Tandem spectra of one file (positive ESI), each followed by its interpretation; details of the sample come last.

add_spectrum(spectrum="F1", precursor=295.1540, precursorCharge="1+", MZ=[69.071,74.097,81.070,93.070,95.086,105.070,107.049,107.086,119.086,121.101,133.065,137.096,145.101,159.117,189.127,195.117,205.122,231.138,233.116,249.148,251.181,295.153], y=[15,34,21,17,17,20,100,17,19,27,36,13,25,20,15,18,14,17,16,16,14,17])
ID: C16H23O5+; most likely C16H22O5 as [M+H]+. No structure assigned. Elutes at 227 s.
Peak assignments: 69.071 = C5H9+ | 81.070 = C6H9+ | 93.070 = C7H9+ | 95.086 = C7H11+ | 105.070 = C8H9+ | 107.049 = C7H7O+ | 107.086 = C8H11+ | 119.086 = C9H11+ | 133.065 = C9H9O+ | 137.096 = C9H13O+ | 145.101 = C11H13+ | 159.117 = C12H15+ | 189.127 = C13H17O+ | 195.117 = C15H15+ | 205.122 = C13H17O2+ (C3H6O3 lost) | 231.138 = C15H19O2+ (CH2O2 + H2O lost) | 295.153 = C16H23O5+ (precursor)

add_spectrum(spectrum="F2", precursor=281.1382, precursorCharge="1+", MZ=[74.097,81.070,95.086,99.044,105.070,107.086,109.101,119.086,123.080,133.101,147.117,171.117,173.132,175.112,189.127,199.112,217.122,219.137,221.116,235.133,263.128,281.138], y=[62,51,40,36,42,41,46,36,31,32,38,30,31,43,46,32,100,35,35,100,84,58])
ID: C15H21O5+; most likely C15H20O5 as [M+H]+. No structure assigned. Elutes at 232 s.
Peak assignments: 81.070 = C6H9+ | 95.086 = C7H11+ | 99.044 = C5H7O2+ | 105.070 = C8H9+ | 107.086 = C8H11+ | 109.101 = C8H13+ | 119.086 = C9H11+ | 123.080 = C8H11O+ | 147.117 = C11H15+ | 171.117 = C13H15+ | 173.132 = C13H17+ | 175.112 = C12H15O+ | 189.127 = C13H17O+ (C2H4O4 lost) | 199.112 = C14H15O+ (CH6O4 lost) | 217.122 = C14H17O2+ (CH2O2 + H2O lost) | 235.133 = C14H19O3+ (CH2O2 lost) | 263.128 = C15H19O4+ (H2O lost) | 281.138 = C15H21O5+ (precursor)

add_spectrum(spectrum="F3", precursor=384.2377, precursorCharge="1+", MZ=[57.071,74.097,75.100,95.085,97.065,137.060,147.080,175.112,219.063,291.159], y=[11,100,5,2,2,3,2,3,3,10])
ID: The ion is C20H34NO6+. Elutes at 232 s.
Peak assignments: 57.071 = C4H9+ | 291.159 = C17H23O4+ (C3H11NO2 lost)

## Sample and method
Source given for the study: environmental samples
MS platform: Q Exactive HF
Study design: Non-targeted LC-MS/MS profiling of the soil metabolome from a forest, sampled. The runs are soil samples with blanks and pooled QC; no treatment groups are defined.
Preparation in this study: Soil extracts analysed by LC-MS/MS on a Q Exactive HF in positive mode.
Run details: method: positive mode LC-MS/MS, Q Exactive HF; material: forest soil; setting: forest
Study: Tuebingen Forest Soil Meta-Metabolome
MassIVE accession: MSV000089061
